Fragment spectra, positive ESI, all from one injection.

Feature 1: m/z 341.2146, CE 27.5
strong (>30%): 323.204 [C19H31O2S+ (H2O lost)] 275.201 [C18H27O2+ (CH6OS lost)] 105.070 [C8H9+] 95.086 [C7H11+] 81.071 [C6H9+] 67.055 [C5H7+]
medium (5-30%): 341.214 [C19H33O3S+ precursor] 293.211 [C18H29O3+ (CH4S lost)] 147.117 [C11H15+ (C8H18O3S lost)] 145.101 [C11H13+ (C8H20O3S lost)] 133.101 [C10H13+] 123.081 [C8H11O+] 121.101 [C9H13+] 119.086 [C9H11+] 107.086 [C8H11+] 95.050 [C6H7O+] 93.070 [C7H9+] 91.055 [C7H7+] 79.055 [C6H7+] 69.929 69.071 [C5H9+] 55.055 [C4H7+]
Assignment: Best ion formula, uncertain: C19H33O3S+. (p = 0.53).

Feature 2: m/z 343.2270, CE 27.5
strong (>30%): 343.227 [C22H31O3+ precursor] 163.112 [C11H15O+ (C11H16O2 lost)] 151.076 [C9H11O2+ (C13H20O lost)] 145.101 [C11H13+ (C11H18O3 lost)] 107.086 [C8H11+] 105.070 [C8H9+] 95.086 [C7H11+] 95.050 [C6H7O+] 93.071 [C7H9+] 81.071 [C6H9+]
medium (5-30%): 221.154 [C14H21O2+ (C8H10O lost)] 135.081 [C9H11O+] 123.081 [C8H11O+] 121.065 [C8H9O+] 119.086 [C9H11+] 117.071 [C9H9+] 109.065 [C7H9O+] 91.055 [C7H7+] 79.055 [C6H7+] 70.000 67.055 [C5H7+] 55.055 [C4H7+]
Assignment: The ion is C22H31O3+. (p = 1.00).

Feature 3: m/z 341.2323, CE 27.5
strong (>30%): 309.206 [C18H29O4+ (CH4O lost)] 291.196 [C18H27O3+ (CH6O2 lost)] 273.185 [C18H25O2+ (CH8O3 lost)] 173.118 [C9H17O3+ (C10H16O2 lost)] 139.075 [C8H11O2+] 137.096 [C9H13O+] 133.102 [C10H13+] 119.086 [C9H11+] 111.081 [C7H11O+] 109.102 [C8H13+] 105.070 [C8H9+] 95.086 [C7H11+] 93.071 [C7H9+] 91.055 [C7H7+] 81.071 [C6H9+] 79.055 [C6H7+] 71.050 [C4H7O+] 67.055 [C5H7+] 55.055 [C4H7+]
medium (5-30%): 187.133 [C10H19O3+ (C9H14O2 lost)] 155.107 [C9H15O2+ (C10H18O3 lost)] 151.112 [C10H15O+ (C9H18O4 lost)]
Assignment: C19H33O5+; most likely C19H32O5 as [M+H]+. No structure assigned. (p = 0.93).

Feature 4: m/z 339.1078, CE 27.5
strong (>30%): 147.044 [C9H7O2+ (C7H12O6 lost)]
medium (5-30%): 119.049 [C8H7O+] 91.055 [C7H7+]
weak (<5%): 148.048
Assignment: The ion is C16H19O8+. (p = 1.00).

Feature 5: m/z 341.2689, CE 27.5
strong (>30%): 123.117 [C9H15+] 109.102 [C8H13+] 95.086 [C7H11+] 93.071 [C7H9+] 81.071 [C6H9+]
medium (5-30%): 323.258 [C20H35O3+ (H2O lost)] 313.141 305.248 [C20H33O2+ (2 H2O lost)] 147.117 [C11H15+ (C9H22O4 lost)] 137.060 [C8H9O2+] 135.117 [C10H15+] 130.050 121.102 [C9H13+] 119.086 [C9H11+] 111.081 [C7H11O+] 107.086 [C8H11+] 105.070 [C8H9+] 84.045 79.055 [C6H7+] 69.071 [C5H9+] 67.055 [C5H7+] 55.055 [C4H7+]
Assignment: C20H37O4+; most likely C20H36O4 as [M+H]+. No structure assigned. (p = 0.77).

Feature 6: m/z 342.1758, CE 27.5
strong (>30%): 117.091 [C6H13O2+]
medium (5-30%): 163.097 [C7H15O4+ (C6H13NO5 lost)] 132.044 99.081 [C6H11O+] 97.029 [C5H5O2+] 85.029 [C4H5O2+] 57.034 [C3H5O+]
weak (<5%): 180.065 145.049 127.076 [C7H11O2+] 127.039 [C6H7O3+] 81.071 81.034 [C5H5O+] 71.050 69.034 [C4H5O+]
Assignment: C13H28NO9+; most likely C13H24O9 as [M+NH4]+. No structure assigned. (p = 0.97).

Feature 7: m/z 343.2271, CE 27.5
strong (>30%): 343.227 [C22H31O3+ precursor] 163.112 [C11H15O+ (C11H16O2 lost)] 151.075 [C9H11O2+ (C13H20O lost)] 145.101 [C11H13+ (C11H18O3 lost)] 107.086 [C8H11+] 105.070 [C8H9+] 95.086 [C7H11+] 95.050 [C6H7O+] 93.071 [C7H9+]
medium (5-30%): 221.154 [C14H21O2+ (C8H10O lost)] 135.081 [C9H11O+] 133.101 [C10H13+] 130.078 [C10H10+•] 123.081 [C8H11O+] 121.102 [C9H13+] 119.086 [C9H11+] 117.070 [C9H9+] 91.055 [C7H7+] 81.071 [C6H9+] 79.055 [C6H7+] 71.050 [C4H7O+] 67.055 [C5H7+]
Assignment: The ion is C22H31O3+. (p = 1.00).

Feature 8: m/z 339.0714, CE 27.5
strong (>30%): 147.044 [C9H7O2+ (C6H8O7 lost)] 139.039 [C7H7O3+]
medium (5-30%): 339.071 [C15H15O9+ precursor] 321.061 [C15H13O8+ (H2O lost)] 295.045 [C13H11O8+ (C2H4O lost)] 251.055 [C12H11O6+ (C3H4O3 lost)] 239.034 233.045 [C12H9O5+ (C3H6O4 lost)] 215.033 205.050 [C11H9O4+ (C4H6O5 lost)] 203.034 [C11H7O4+ (C4H8O5 lost)] 181.050 [C9H9O4+ (C6H6O5 lost)] 177.055 [C10H9O3+ (C5H6O6 lost)] 168.042 163.039 [C9H7O3+ (C6H8O6 lost)] 155.034 [C7H7O4+ (C8H8O5 lost)] 123.044 [C7H7O2+] 119.049 [C8H7O+] 91.055 [C7H7+]
weak (<5%): 137.023 [C7H5O3+] 85.065 [C5H9O+] 68.998 [C3HO2+]
Assignment: C15H15O9+; most likely C15H14O9 as [M+H]+. No structure assigned. (p = 0.92).
Chance of each structure for C15H14O9 [M+H]+: O=C(O)CC(C(=O)O)C(O)(C(=O)O)C(=O)C=Cc1ccc(O)cc1, p=0.24; none of these, p=0.76

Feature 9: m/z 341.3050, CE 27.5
strong (>30%): 111.117 [C8H15+] 109.102 [C8H13+] 97.102 [C7H13+] 95.086 [C7H11+] 83.086 [C6H11+] 81.071 [C6H9+] 71.086 [C5H11+] 69.071 [C5H9+] 57.071 [C4H9+] 55.055 [C4H7+]
medium (5-30%): 341.301 165.127 [C11H17O+ (C10H24O2 lost)] 161.133 [C12H17+ (C9H24O3 lost)] 147.117 [C11H15+ (C10H26O3 lost)] 133.101 [C10H13+] 125.133 [C9H17+] 123.117 [C9H15+] 121.101 [C9H13+] 107.086 [C8H11+] 93.070 [C7H9+] 85.102 [C6H13+] 67.055 [C5H7+]
Assignment: The ion is C21H41O3+. (p = 1.00).

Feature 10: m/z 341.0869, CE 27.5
strong (>30%): 179.034 [C9H7O4+ (C6H10O5 lost)]
medium (5-30%): 133.029 [C8H5O2+] 123.044 [C7H7O2+]
weak (<5%): 151.039 [C8H7O3+ (C7H10O6 lost)]
Assignment: Neutral formula C15H16O9 ([M+H]+); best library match Esculin, SMILES O=c1ccc2cc(OC3OC(CO)C(O)C(O)C3O)c(O)cc2o1. The spectrum does not separate it from Cichoriin (O=c1ccc2cc(O)c(OC3OC(CO)C(O)C(O)C3O)cc2o1). (Phenylpropanoids and polyketides > Coumarins and derivatives).

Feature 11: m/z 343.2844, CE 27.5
strong (>30%): 123.117 [C9H15+] 109.102 [C8H13+] 95.086 [C7H11+] 81.071 [C6H9+]
medium (5-30%): 307.264 [C20H35O2+ (2 H2O lost)] 289.253 [C20H33O+ (3 H2O lost)] 181.050 149.133 [C11H17+ (C9H22O4 lost)] 142.032 137.133 [C10H17+] 135.117 [C10H15+] 121.101 [C9H13+] 111.081 [C7H11O+] 107.086 [C8H11+] 105.070 [C8H9+] 93.071 [C7H9+] 85.065 [C5H9O+] 83.086 [C6H11+] 79.055 [C6H7+] 69.071 [C5H9+] 67.055 [C5H7+] 55.055 [C4H7+]
Assignment: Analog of FA 18:1;O2; mass difference +28.0313, +C2H4. That gives C20H38O4 ([M+H]+). Likely change: C2H4 more (chain two carbons longer, or two methyls). The formula is firmer than the structure.

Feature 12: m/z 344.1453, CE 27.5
strong (>30%): 344.146 [C14H22N3O7+ precursor] 156.077 [C6H10N3O2+ (C8H12O5 lost)] 110.072 [C5H8N3+]
medium (5-30%): 298.140 [C13H20N3O5+ (CH2O2 lost)] 148.039 136.051 132.045 111.056 95.061 [C5H7N2+] 85.029 83.061 [C4H7N2+]
weak (<5%): 326.135 [C14H20N3O6+ (H2O lost)] 252.135 145.050 123.044 93.045 [C5H5N2+]
Assignment: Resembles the [M+H]+ spectrum of a known compound (CCC(=O)NC(Cc1c[nH]cn1)C(=O)O, m/z 212.1030); the precursor differs by +C5H8O4. Ion C14H22N3O7+, neutral C14H21N3O7. The scaffold is a hypothesis. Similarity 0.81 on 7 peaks.

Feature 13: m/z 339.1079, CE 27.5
strong (>30%): 177.055 [C10H9O3+ (C6H10O5 lost)] 145.029 [C9H5O2+ (C7H14O6 lost)]
medium (5-30%): 321.097 [C16H17O7+ (H2O lost)] 149.060 [C9H9O2+ (C7H10O6 lost)] 117.034 [C8H5O+] 109.029 [C6H5O2+] 89.039 [C7H5+] 85.029 [C4H5O2+] 81.034 [C5H5O+]
weak (<5%): 339.108 [C16H19O8+ precursor] 69.034 [C4H5O+]
Assignment: The ion is C16H19O8+. Likely class: Cinnamic acids and derivatives. (p = 1.00).

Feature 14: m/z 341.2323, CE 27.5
strong (>30%): 309.206 [C18H29O4+ (CH4O lost)] 291.196 [C18H27O3+ (CH6O2 lost)] 273.185 [C18H25O2+ (CH8O3 lost)] 173.118 [C9H17O3+ (C10H16O2 lost)] 139.075 [C8H11O2+] 137.096 [C9H13O+] 133.102 [C10H13+] 119.086 [C9H11+] 111.081 [C7H11O+] 109.102 [C8H13+] 105.070 [C8H9+] 95.086 [C7H11+] 93.071 [C7H9+] 91.055 [C7H7+] 81.071 [C6H9+] 79.055 [C6H7+] 71.050 [C4H7O+] 67.055 [C5H7+] 55.055 [C4H7+]
medium (5-30%): 187.133 [C10H19O3+ (C9H14O2 lost)] 155.107 [C9H15O2+ (C10H18O3 lost)] 151.112 [C10H15O+ (C9H18O4 lost)]
Assignment: C19H33O5+; most likely C19H32O5 as [M+H]+. No structure assigned. (p = 0.93).

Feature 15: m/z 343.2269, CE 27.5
strong (>30%): 343.227 [C22H31O3+ precursor] 163.112 [C11H15O+ (C11H16O2 lost)] 151.076 [C9H11O2+ (C13H20O lost)] 145.101 [C11H13+ (C11H18O3 lost)] 107.086 [C8H11+] 105.070 [C8H9+] 95.086 [C7H11+] 95.050 [C6H7O+] 93.071 [C7H9+]
medium (5-30%): 221.153 135.081 [C9H11O+] 133.101 [C10H13+] 123.081 [C8H11O+] 121.101 [C9H13+] 119.086 [C9H11+] 117.070 [C9H9+] 97.065 [C6H9O+] 91.055 [C7H7+] 81.071 [C6H9+] 79.055 [C6H7+] 71.050 67.055 [C5H7+]
Assignment: Level 3: related to the [M+H]+ ion of Tibolone, C#CC1(O)CCC2C3C(C)CC4=C(CCC(=O)C4)C3CCC21C, with +CH2O (+30.0106 Da). Likely C22H30O3, observed as [M+H]+. The link is tentative.

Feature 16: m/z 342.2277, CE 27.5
strong (>30%): 307.191 [C18H27O4+ (H2O + NH3 lost)] 227.128 [C12H19O4+ (C6H13NO lost)] 209.117 [C12H17O3+ (C6H15NO2 lost)] 163.112 [C11H15O+ (C7H17NO4 lost)] 81.071 [C6H9+]
medium (5-30%): 289.180 [C18H25O3+ (2 H2O + NH3 lost)] 191.107 181.122 [C11H17O2+ (C7H15NO3 lost)] 153.128 [C10H17O+ (C8H15NO4 lost)] 145.101 [C11H13+ (C7H19NO5 lost)] 135.117 [C10H15+] 119.086 [C9H11+] 111.044 [C6H7O2+] 107.086 [C8H11+] 93.070 [C7H9+] 91.055 [C7H7+] 83.086 [C6H11+] 83.050 [C5H7O+] 79.055 [C6H7+] 67.055 [C5H7+] 57.034 [C3H5O+] 55.055 [C4H7+]
Assignment: C18H32NO5+; most likely C18H28O5 as [M+NH4]+. No structure assigned. (p = 0.99).

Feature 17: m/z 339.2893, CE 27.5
strong (>30%): 339.289 [C21H39O3+ precursor] 69.071 [C5H9+]
medium (5-30%): 135.117 [C10H15+] 121.101 [C9H13+] 109.102 [C8H13+] 107.086 [C8H11+] 97.102 [C7H13+] 95.086 [C7H11+] 93.070 [C7H9+] 83.086 [C6H11+] 81.071 [C6H9+] 79.055 [C6H7+] 71.086 [C5H11+] 67.055 [C5H7+] 57.071 [C4H9+] 57.034 [C3H5O+] 55.055 [C4H7+]
weak (<5%): 265.252 149.133 [C11H17+ (C10H22O3 lost)] 111.117 [C8H15+] 97.065 [C6H9O+] 85.102 [C6H13+]
Assignment: C21H39O3+; most likely C21H40O4 as [M+H-H2O]+. No structure assigned. Likely class: Glycerolipids. (p = 0.98).

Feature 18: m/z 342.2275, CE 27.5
strong (>30%): 151.112 [C10H15O+ (C8H17NO4 lost)] 133.101 [C10H13+] 109.102 [C8H13+] 107.086 [C8H11+] 105.070 [C8H9+] 97.065 [C6H9O+] 93.070 [C7H9+] 91.055 [C7H7+] 81.071 [C6H9+] 79.055 [C6H7+] 69.071 [C5H9+] 67.055 [C5H7+] 55.055 [C4H7+]
medium (5-30%): 292.199 289.179 123.081 [C8H11O+] 111.081 [C7H11O+] 109.065 [C7H9O+] 97.102 [C7H13+] 95.050 [C6H7O+] 83.050 [C5H7O+] 55.019 [C3H3O+]
Assignment: C18H32NO5+; most likely C18H28O5 as [M+NH4]+. No structure assigned. (p = 0.96).

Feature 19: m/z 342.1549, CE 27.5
strong (>30%): 180.102 [C10H14NO2+ (C6H10O5 lost)] 122.097 [C8H12N+]
medium (5-30%): 163.112 [C11H15O+ (C5H9NO6 lost)] 162.091 [C10H12NO+ (C6H12O6 lost)] 155.082 147.068 138.055 [C7H8NO2+] 137.023 [C7H5O3+] 134.097 [C9H12N+] 107.086 [C8H11+] 97.029 [C5H5O2+] 85.029 [C4H5O2+] 70.066 [C4H8N+] 69.034 [C4H5O+]
weak (<5%): 324.114 252.093 211.071 183.077 181.105 181.050 [C9H9O4+ (C7H15NO3 lost)] 105.070 [C8H9+] 86.097 [C5H12N+]
Assignment: C16H24NO7+; most likely C16H23NO7 as [M+H]+. No structure assigned. (p = 0.98).
Chance of each structure for C16H23NO7 [M+H]+: Cc1cccc(C)c1NC(=O)COC1OC(CO)C(O)C(O)C1O (in silico), p=0.14; Cc1ccc(NC(=O)COC2OC(CO)C(O)C(O)C2O)cc1C (in silico), p=0.03; none of these, p=0.83

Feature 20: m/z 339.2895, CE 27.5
strong (>30%): 339.289 [C21H39O3+ precursor] 69.071 [C5H9+]
medium (5-30%): 135.117 [C10H15+] 121.102 [C9H13+] 109.102 [C8H13+] 107.086 [C8H11+] 97.102 [C7H13+] 95.086 [C7H11+] 93.070 [C7H9+] 83.086 [C6H11+] 81.071 [C6H9+] 79.055 [C6H7+] 71.086 [C5H11+] 67.055 [C5H7+] 57.071 [C4H9+] 57.034 [C3H5O+] 55.055 [C4H7+]
weak (<5%): 265.253 [C18H33O+ (C3H6O2 lost)] 149.133 [C11H17+ (C10H22O3 lost)] 111.117 [C8H15+] 97.065 [C6H9O+] 85.102 [C6H13+]
Assignment: C21H39O3+; most likely C21H40O4 as [M+H-H2O]+. No structure assigned. Likely class: Glycerolipids. (p = 0.98).

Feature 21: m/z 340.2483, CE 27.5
strong (>30%): 183.138 [C11H19O2+ (C8H15NO2 lost)] 151.112 [C10H15O+ (C9H19NO3 lost)] 133.101 [C10H13+] 109.102 [C8H13+] 107.086 [C8H11+] 105.070 [C8H9+] 81.071 [C6H9+] 69.071 [C5H9+] 67.055 [C5H7+]
medium (5-30%): 273.185 [C18H25O2+ (CH9NO2 lost)] 179.107 [C11H15O2+ (C8H19NO2 lost)] 123.117 [C9H15+] 121.101 [C9H13+] 95.086 [C7H11+] 93.070 [C7H9+] 91.055 [C7H7+] 83.086 [C6H11+] 79.055 [C6H7+] 70.095 57.071 [C4H9+] 57.034 [C3H5O+] 55.055 [C4H7+]
Assignment: C19H34NO4+; most likely C19H30O4 as [M+NH4]+. No structure assigned. (p = 0.94).

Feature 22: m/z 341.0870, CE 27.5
strong (>30%): 179.034 [C9H7O4+ (C6H10O5 lost)]
medium (5-30%): 147.044 [C9H7O2+ (C6H10O7 lost)]
weak (<5%): 161.023 [C9H5O3+ (C6H12O6 lost)] 139.039 [C7H7O3+]
Assignment: The ion is C15H17O9+. Likely class: Coumarins and derivatives. (p = 0.99).

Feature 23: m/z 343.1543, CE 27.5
strong (>30%): 343.154 [C20H23O5+ precursor] 311.128 [C19H19O4+ (CH4O lost)] 297.113 [C18H17O4+ (C2H6O lost)] 293.117 [C19H17O3+ (CH6O2 lost)] 265.086 [C17H13O3+ (C3H10O2 lost)] 175.076 [C11H11O2+ (C9H12O3 lost)] 163.076 [C10H11O2+ (C10H12O3 lost)] 161.060 [C10H9O2+ (C10H14O3 lost)] 137.060 [C8H9O2+]
medium (5-30%): 325.143 [C20H21O4+ (H2O lost)] 299.128 [C18H19O4+ (C2H4O lost)] 287.055 237.091 [C16H13O2+ (C4H10O3 lost)] 233.096 [C17H13O+ (C3H10O4 lost)] 189.091 [C12H13O2+ (C8H10O3 lost)] 181.049 [C9H9O4+ (C11H14O lost)] 146.037 [C9H6O2+•] 131.049 [C9H7O+] 107.050 [C7H7O+] 105.070 [C8H9+] 103.055 [C8H7+] 81.071 [C6H9+]
Assignment: The ion is C20H23O5+. (p = 1.00).

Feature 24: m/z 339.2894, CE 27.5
strong (>30%): 339.290 [C21H39O3+ precursor] 321.279 [C21H37O2+ (H2O lost)] 125.060 [C7H9O2+]
medium (5-30%): 167.107 [C10H15O2+ (C11H24O lost)] 153.091 [C9H13O2+ (C12H26O lost)] 139.075 [C8H11O2+] 137.096 [C9H13O+] 125.096 [C8H13O+] 113.060 [C6H9O2+] 111.081 [C7H11O+] 111.045 [C6H7O2+] 97.102 [C7H13+] 97.065 [C6H9O+] 95.086 [C7H11+] 93.071 [C7H9+] 83.086 [C6H11+] 81.071 [C6H9+] 79.055 [C6H7+] 69.071 [C5H9+] 67.055 [C5H7+] 57.071 [C4H9+] 55.055 [C4H7+]
Assignment: The ion is C21H39O3+. (p = 0.99).

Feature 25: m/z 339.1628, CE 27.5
strong (>30%): 321.152 [C18H25O3S+ (H2O lost)] 195.048 [C10H11O2S+ (C8H16O2 lost)] 81.071 [C6H9+]
medium (5-30%): 291.195 [C18H27O3+ (OS lost)] 289.180 [C18H25O3+ (H2OS lost)] 271.170 [C18H23O2+ (H4O2S lost)] 135.080 [C9H11O+] 127.021 [C6H7OS+] 126.985 [C5H3O2S+] 125.096 [C8H13O+] 125.006 [C6H5OS+] 119.086 [C9H11+] 109.102 [C8H13+] 107.086 [C8H11+] 105.070 [C8H9+] 97.102 [C7H13+] 93.070 [C7H9+] 91.055 [C7H7+] 83.086 [C6H11+] 79.055 [C6H7+] 67.055 [C5H7+] 55.055 [C4H7+]
Assignment: The ion is C18H27O4S+. (p = 0.94).

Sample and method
Organism listed for the study: Macadamia ternifolia
MS platform: Q Exactive
Data set: Reference metabolome of Macadamia ternifolia, several tissues, redundant spectra removed
